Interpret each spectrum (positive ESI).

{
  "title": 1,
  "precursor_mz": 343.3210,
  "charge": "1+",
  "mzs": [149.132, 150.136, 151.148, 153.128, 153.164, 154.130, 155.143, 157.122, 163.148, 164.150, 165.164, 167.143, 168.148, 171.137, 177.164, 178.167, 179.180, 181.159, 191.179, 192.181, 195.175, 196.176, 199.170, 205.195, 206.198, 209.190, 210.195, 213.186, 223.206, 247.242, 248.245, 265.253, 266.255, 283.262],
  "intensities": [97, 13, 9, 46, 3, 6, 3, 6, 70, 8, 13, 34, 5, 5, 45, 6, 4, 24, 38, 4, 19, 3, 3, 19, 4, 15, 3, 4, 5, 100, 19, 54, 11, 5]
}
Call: C21H43O3+; most likely C21H42O3 as [M+H]+. No structure assigned. Estimated probability 0.99. Elutes at 302 s.
Peak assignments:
  149.132: C11H17+ (C10H26O3 lost)
  151.148: C11H19+ (C10H24O3 lost)
  153.128: C10H17O+ (C11H26O2 lost)
  157.122: C9H17O2+ (C12H26O lost)
  163.148: C12H19+ (C9H24O3 lost)
  165.164: C12H21+ (C9H22O3 lost)
  167.143: C11H19O+ (C10H24O2 lost)
  171.137: C10H19O2+ (C11H24O lost)
  177.164: C13H21+ (C8H22O3 lost)
  181.159: C12H21O+ (C9H22O2 lost)
  213.186: C13H25O2+ (C8H18O lost)
  247.242: C18H31+ (C3H12O3 lost)
  265.253: C18H33O+ (C3H10O2 lost)
  283.262: C18H35O2+ (C3H8O lost)

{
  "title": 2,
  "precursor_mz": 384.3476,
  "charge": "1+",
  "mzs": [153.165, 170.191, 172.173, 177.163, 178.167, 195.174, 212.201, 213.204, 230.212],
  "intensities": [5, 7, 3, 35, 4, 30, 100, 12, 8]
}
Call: The ion is C23H46NO3+. Estimated probability 0.99. Elutes at 319 s.
Ranked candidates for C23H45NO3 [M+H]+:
  3-(decanoylamino)propyl decanoate, CCCCCCCCCC(=O)NCCCOC(=O)CCCCCCCCC (13%)
  other (87%)
Peak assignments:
  170.191: C11H24N+
  177.163: C13H21+
  195.174: C13H23O+ (C10H23NO2 lost)
  212.201: C13H26NO+ (C10H20O2 lost)
  230.212: C13H28NO2+ (C10H18O lost)

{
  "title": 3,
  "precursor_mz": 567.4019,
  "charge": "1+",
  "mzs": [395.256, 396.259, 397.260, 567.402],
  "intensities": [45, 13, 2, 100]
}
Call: The ion is C34H56NaO5+. Class: Steroids and steroid derivatives. This ion alone may not settle the call. Estimated probability 0.92. Elutes at 322 s.
Peak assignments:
  395.256: C24H36NaO3+ (C10H20O2 lost)
  567.402: C34H56NaO5+ precursor

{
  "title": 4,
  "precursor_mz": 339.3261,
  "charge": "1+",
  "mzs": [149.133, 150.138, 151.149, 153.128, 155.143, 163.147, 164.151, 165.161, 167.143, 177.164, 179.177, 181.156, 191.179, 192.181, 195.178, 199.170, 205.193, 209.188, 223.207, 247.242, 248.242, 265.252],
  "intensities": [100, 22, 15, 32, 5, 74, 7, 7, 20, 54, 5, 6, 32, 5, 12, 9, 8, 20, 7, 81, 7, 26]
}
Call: C22H43O2+; most likely C22H42O2 as [M+H]+. No structure assigned. Estimated probability 0.97. Elutes at 323 s.
Peak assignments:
  149.133: C11H17+ (C11H26O2 lost)
  153.128: C10H17O+ (C12H26O lost)
  155.143: C10H19O+ (C12H24O lost)
  163.147: C12H19+ (C10H24O2 lost)
  167.143: C11H19O+ (C11H24O lost)
  177.164: C13H21+ (C9H22O2 lost)
  199.170: C12H23O2+ (C10H20 lost)
  265.252: C18H33O+ (C4H10O lost)

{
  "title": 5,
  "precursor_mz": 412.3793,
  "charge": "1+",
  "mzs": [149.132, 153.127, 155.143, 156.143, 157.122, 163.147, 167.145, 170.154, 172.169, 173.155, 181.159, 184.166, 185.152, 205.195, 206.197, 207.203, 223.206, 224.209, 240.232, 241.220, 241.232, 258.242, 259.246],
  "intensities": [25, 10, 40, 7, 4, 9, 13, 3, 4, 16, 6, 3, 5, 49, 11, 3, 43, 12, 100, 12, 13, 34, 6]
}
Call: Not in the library, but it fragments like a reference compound (CCCCCCCCCC(=O)OCCCCCCCCCCCCCCC(=O)O) offset by -0.9840 = +HN -O. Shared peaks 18, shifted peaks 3. Likely C25H49NO3, observed as [M+H]+. The link is tentative. Elutes at 330 s.
Peak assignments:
  149.132: C11H17+
  153.127: C10H17O+
  155.143: C10H19O+
  157.122: C9H17O2+
  170.154: C10H20NO+
  172.169: C10H22NO+
  181.159: C12H21O+
  205.195: C15H25+
  223.206: C15H27O+ (C10H23NO2 lost)
  240.232: C15H30NO+ (C10H20O2 lost)

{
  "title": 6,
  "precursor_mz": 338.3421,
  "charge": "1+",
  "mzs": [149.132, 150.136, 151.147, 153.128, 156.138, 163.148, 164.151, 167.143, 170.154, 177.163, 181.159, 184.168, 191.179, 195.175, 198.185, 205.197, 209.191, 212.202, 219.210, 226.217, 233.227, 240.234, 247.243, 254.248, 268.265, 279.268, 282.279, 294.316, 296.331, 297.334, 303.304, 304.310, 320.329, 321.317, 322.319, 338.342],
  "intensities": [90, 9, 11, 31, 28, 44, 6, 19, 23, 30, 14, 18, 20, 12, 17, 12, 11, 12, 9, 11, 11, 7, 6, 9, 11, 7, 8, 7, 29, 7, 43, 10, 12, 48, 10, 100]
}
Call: The ion is C22H44NO+. Estimated probability 1.00. Elutes at 348 s.
Peak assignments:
  149.132: C11H17+ (C11H27NO lost)
  153.128: C10H17O+ (C12H27N lost)
  156.138: C9H18NO+ (C13H26 lost)
  163.148: C12H19+ (C10H25NO lost)
  167.143: C11H19O+ (C11H25N lost)
  170.154: C10H20NO+ (C12H24 lost)
  177.163: C13H21+ (C9H23NO lost)
  181.159: C12H21O+ (C10H23N lost)
  184.168: C11H22NO+ (C11H22 lost)
  195.175: C13H23O+ (C9H21N lost)
  198.185: C12H24NO+ (C10H20 lost)
  226.217: C14H28NO+ (C8H16 lost)
  254.248: C16H32NO+ (C6H12 lost)
  279.268: C19H35O+ (C3H9N lost)
  282.279: C18H36NO+ (C4H8 lost)
  296.331: C20H42N+ (C2H2O lost)
  303.304: C22H39+ (H2O + NH3 lost)
  338.342: C22H44NO+ precursor

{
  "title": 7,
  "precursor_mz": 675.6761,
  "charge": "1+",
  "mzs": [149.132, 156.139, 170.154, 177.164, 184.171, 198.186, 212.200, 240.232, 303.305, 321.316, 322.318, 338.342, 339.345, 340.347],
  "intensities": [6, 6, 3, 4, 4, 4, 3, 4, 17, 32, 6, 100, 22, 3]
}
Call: The ion is C44H87N2O2+. Estimated probability 1.00. Elutes at 348 s.
Peak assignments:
  149.132: C11H17+
  240.232: C15H30NO+
  303.305: C22H39+
  321.316: C22H41O+
  338.342: C22H44NO+

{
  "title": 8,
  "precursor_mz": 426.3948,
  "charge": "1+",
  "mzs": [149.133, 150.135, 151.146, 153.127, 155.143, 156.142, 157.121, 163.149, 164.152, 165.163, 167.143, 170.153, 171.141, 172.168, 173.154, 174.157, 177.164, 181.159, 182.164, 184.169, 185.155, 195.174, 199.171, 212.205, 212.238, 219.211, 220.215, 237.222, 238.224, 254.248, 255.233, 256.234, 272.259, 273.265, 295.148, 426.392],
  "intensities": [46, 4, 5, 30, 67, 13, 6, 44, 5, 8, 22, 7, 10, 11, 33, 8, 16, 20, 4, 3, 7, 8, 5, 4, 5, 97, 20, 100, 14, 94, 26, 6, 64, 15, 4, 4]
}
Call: C26H52NO3+; most likely C26H51NO3 as [M+H]+. No structure assigned. Estimated probability 0.93. Elutes at 349 s.
Peak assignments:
  149.133: C11H17+
  153.127: C10H17O+
  155.143: C10H19O+
  157.121: C9H17O2+
  163.149: C12H19+
  165.163: C12H21+
  167.143: C11H19O+
  170.153: C10H20NO+
  173.154: C10H21O2+
  177.164: C13H21+
  181.159: C12H21O+
  195.174: C13H23O+
  212.238: C14H30N+
  219.211: C16H27+
  237.222: C16H29O+ (C10H23NO2 lost)
  254.248: C16H32NO+ (C10H20O2 lost)
  272.259: C16H34NO2+ (C10H18O lost)
  426.392: C26H52NO3+ precursor

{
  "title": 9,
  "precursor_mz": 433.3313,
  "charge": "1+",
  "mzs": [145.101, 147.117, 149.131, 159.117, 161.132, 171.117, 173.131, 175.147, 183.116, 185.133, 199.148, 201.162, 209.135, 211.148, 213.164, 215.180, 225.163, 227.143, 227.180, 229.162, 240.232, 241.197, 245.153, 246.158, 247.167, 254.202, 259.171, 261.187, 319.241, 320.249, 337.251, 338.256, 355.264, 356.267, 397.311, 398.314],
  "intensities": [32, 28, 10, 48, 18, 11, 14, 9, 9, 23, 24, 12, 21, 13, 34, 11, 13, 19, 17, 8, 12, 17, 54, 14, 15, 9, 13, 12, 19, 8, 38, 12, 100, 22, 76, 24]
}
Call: The ion is C27H45O4+. Estimated probability 0.98. Elutes at 354 s.
Ranked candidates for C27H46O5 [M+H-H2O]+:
  CC(C)OC(=O)CCC(C)C1CCC2C3C(O)CC4CC(O)CCC4(C)C3CC(O)C12C (39%)
  CCCOC(=O)CCC(C)C1CCC2C3C(O)CC4CC(O)CCC4(C)C3CC(O)C12C (12%)
  CC(C)OC1CC2CC(O)CCC2(C)C2CC(O)C3(C)C(C(C)CCC(=O)O)CCC3C12 (4%)
  CC(C)OC1CCC2(C)C(C1)CC(O)C1C2CC(O)C2(C)C(C(C)CCC(=O)O)CCC12 (4%)
  other (41%)
Peak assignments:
  145.101: C11H13+
  147.117: C11H15+
  159.117: C12H15+
  161.132: C12H17+
  171.117: C13H15+
  175.147: C13H19+
  183.116: C14H15+
  185.133: C14H17+
  199.148: C15H19+
  211.148: C16H19+
  213.164: C16H21+
  215.180: C16H23+
  225.163: C17H21+
  227.143: C16H19O+
  227.180: C17H23+
  245.153: C16H21O2+ (C11H24O2 lost)
  319.241: C24H31+ (C3H14O4 lost)
  355.264: C24H35O2+ (C3H10O2 lost)
  397.311: C27H41O2+ (2 H2O lost)

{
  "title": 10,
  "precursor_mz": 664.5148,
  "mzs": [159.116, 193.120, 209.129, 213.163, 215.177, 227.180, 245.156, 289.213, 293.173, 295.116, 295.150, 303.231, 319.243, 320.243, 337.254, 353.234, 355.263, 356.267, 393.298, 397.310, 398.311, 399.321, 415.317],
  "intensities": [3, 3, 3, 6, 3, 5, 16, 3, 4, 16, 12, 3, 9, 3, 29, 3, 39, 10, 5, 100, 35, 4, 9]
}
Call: Unassigned. Elutes at 356 s.

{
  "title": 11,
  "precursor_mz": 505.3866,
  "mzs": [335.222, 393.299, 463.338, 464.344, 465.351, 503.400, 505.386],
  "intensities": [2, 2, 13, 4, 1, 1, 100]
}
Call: Not annotated. Elutes at 362 s.

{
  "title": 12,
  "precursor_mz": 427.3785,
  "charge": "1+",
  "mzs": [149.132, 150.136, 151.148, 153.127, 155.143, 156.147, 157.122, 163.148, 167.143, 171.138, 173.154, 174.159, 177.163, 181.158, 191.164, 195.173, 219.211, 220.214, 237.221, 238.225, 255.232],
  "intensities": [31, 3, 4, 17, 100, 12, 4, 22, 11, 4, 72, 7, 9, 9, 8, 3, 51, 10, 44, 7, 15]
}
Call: Putatively 3-hydroxy palmitic acid-C10:0 (C26H50O4, [M+H]+): C(C)CCCCCCCCCCCC(CC(=O)O)OC(=O)CCCCCCCCC The spectrum does not place double bonds or branches. Elutes at 367 s.
Peak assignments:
  149.132: C11H17+
  151.148: C11H19+
  153.127: C10H17O+
  155.143: C10H19O+
  157.122: C9H17O2+
  163.148: C12H19+
  167.143: C11H19O+
  171.138: C10H19O2+
  173.154: C10H21O2+
  177.163: C13H21+
  181.158: C12H21O+
  191.164: C10H23O3+
  195.173: C13H23O+
  219.211: C16H27+
  237.221: C16H29O+ (C10H22O3 lost)
  255.232: C16H31O2+ (C10H20O2 lost)

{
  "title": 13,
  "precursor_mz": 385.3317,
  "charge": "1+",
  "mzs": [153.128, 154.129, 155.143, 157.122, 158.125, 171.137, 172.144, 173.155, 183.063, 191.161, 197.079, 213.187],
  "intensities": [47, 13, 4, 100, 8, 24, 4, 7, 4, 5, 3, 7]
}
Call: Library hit: C(CC)CCCCCCCC(CC(=O)O)OC(=O)CCCCCCCCC; C23H44O4; [M+H]+. Chain, branch and double-bond positions are not determined. Elutes at 372 s.
Peak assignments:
  153.128: C10H17O+
  155.143: C10H19O+
  157.122: C9H17O2+
  171.137: C10H19O2+

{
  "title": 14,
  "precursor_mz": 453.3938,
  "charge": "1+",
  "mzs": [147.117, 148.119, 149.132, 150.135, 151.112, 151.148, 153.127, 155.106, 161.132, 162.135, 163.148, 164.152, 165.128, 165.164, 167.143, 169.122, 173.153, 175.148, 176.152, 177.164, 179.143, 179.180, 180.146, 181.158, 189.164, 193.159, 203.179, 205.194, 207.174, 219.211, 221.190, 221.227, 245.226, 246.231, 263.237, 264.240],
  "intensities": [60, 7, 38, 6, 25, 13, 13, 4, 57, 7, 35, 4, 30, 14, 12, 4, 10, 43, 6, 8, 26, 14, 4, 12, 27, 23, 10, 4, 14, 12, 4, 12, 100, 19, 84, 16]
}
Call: C28H53O4+; most likely C28H52O4 as [M+H]+. No structure assigned. Estimated probability 0.99. Elutes at 375 s.
Peak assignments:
  147.117: C11H15+
  149.132: C11H17+
  151.112: C10H15O+
  151.148: C11H19+
  153.127: C10H17O+
  161.132: C12H17+
  163.148: C12H19+
  165.128: C11H17O+
  165.164: C12H21+
  167.143: C11H19O+
  173.153: C10H21O2+
  175.148: C13H19+
  177.164: C13H21+
  179.143: C12H19O+
  179.180: C13H23+
  181.158: C12H21O+
  189.164: C14H21+
  193.159: C13H21O+
  203.179: C15H23+
  205.194: C15H25+
  207.174: C14H23O+
  219.211: C16H27+
  221.190: C15H25O+
  221.227: C16H29+
  245.226: C18H29+
  263.237: C18H31O+ (C10H22O3 lost)

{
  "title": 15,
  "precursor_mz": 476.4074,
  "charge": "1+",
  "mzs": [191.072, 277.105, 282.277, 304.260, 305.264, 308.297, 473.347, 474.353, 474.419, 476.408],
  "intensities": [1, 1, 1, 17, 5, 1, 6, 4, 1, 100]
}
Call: The ion is C28H55NNaO3+. This ion alone may not settle the call. Estimated probability 0.93. Elutes at 380 s.
Peak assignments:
  304.260: C18H35NNaO+ (C10H20O2 lost)
  476.408: C28H55NNaO3+ precursor

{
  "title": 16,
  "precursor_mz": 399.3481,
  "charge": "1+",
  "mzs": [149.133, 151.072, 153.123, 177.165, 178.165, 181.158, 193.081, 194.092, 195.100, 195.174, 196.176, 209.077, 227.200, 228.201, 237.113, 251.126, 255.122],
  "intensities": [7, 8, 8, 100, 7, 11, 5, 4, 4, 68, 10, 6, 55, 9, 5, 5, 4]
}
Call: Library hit: CCCCCCCCCCCC(CC(=O)O)OC(=O)CCCCCCCCC; C24H46O4; [M+H]+. Chain, branch and double-bond positions are not determined. Elutes at 392 s.
Peak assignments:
  149.133: C11H17+
  177.165: C13H21+
  181.158: C12H21O+
  195.174: C13H23O+
  227.200: C14H27O2+ (C10H20O2 lost)

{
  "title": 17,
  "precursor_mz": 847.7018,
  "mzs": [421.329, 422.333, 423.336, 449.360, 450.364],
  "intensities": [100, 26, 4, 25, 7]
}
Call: Unknown. Elutes at 392 s.

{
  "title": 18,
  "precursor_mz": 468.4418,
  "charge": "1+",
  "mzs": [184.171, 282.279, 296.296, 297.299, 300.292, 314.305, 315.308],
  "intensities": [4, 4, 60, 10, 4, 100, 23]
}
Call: The ion is C29H58NO3+. Estimated probability 0.97. Elutes at 413 s.
Peak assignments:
  296.296: C19H38NO+ (C10H20O2 lost)
  314.305: C19H40NO2+ (C10H18O lost)

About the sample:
Mass spectrometer: maXis
Method: LC-MS/MS, maXis Q-ToF, positive mode
Material: synthetic acyl ester mixture with fatty acid C10:0
Run type: standard
Project: Synthetic mixtures of acyl esters
